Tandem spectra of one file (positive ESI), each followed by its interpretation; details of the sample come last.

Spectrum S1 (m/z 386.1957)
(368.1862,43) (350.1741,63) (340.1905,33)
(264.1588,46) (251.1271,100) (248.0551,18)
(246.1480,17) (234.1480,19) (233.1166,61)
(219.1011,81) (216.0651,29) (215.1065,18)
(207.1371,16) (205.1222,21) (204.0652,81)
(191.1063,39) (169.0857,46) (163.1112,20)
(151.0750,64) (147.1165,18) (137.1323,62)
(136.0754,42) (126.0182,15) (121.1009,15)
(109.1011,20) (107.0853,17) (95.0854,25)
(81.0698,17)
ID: Composition C22H28NO5+; not identified further. Eluted at 4.3 min.
Annotated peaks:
  81.0698 = C6H9+
  95.0854 = C7H11+
  107.0853 = C8H11+
  109.1011 = C8H13+
  121.1009 = C9H13+
  126.0182 = C5H4NO3+
  136.0754 = C8H10NO+
  137.1323 = C10H17+
  147.1165 = C11H15+
  151.0750 = C9H11O2+
  163.1112 = C11H15O+
  169.0857 = C9H13O3+
  191.1063 = C12H15O2+
  204.0652 = C11H10NO3+
  205.1222 = C13H17O2+
  207.1371 = C13H19O2+
  215.1065 = C14H15O2+
  216.0651 = C12H10NO3+
  219.1011 = C13H15O3+
  233.1166 = C14H17O3+
  234.1480 = C14H20NO2+
  246.1480 = C15H20NO2+
  248.0551 = C12H10NO5+
  251.1271 = C14H19O4+
  264.1588 = C15H22NO3+
  340.1905 = C21H26NO3+ loss of CH2O2
  350.1741 = C22H24NO3+ loss of 2 H2O
  368.1862 = C22H26NO4+ loss of H2O

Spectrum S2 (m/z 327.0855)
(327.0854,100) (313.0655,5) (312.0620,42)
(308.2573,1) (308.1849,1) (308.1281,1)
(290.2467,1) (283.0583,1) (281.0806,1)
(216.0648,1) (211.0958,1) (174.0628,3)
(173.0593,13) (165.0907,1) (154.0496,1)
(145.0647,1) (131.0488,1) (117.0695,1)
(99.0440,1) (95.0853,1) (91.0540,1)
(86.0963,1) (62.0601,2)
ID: Likely formula C18H14O6 ([M+H]+, ion C18H15O6+). Eluted at 4.4 min.
Annotated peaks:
  173.0593 = C11H9O2+
  312.0620 = C17H12O6+•
  327.0854 = C18H15O6+ precursor

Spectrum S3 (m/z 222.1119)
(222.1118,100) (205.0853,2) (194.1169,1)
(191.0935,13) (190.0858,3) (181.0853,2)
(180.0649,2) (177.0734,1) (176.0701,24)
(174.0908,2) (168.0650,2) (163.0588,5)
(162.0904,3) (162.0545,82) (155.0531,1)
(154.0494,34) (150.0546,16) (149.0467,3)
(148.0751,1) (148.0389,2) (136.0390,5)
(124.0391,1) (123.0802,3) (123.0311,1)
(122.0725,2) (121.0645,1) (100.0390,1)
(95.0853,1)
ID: Composition C12H16NO3+; not identified further. Eluted at 4.4 min.
Annotated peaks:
  123.0802 = C8H11O+ loss of C4H5NO2
  136.0390 = C7H6NO2+ loss of C5H10O
  150.0546 = C8H8NO2+ loss of C4H8O
  154.0494 = C7H8NO3+ loss of C5H8
  162.0545 = C9H8NO2+ loss of C3H8O
  176.0701 = C10H10NO2+ loss of C2H6O
  191.0935 = C11H13NO2+•
  222.1118 = C12H16NO3+ precursor

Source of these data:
Organism listed for the study: Alternaria
Instrument: Q Exactive
Sample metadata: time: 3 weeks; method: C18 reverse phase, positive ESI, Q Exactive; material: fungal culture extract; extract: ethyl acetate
Project: Chemical and Genetic Fungal Diversity
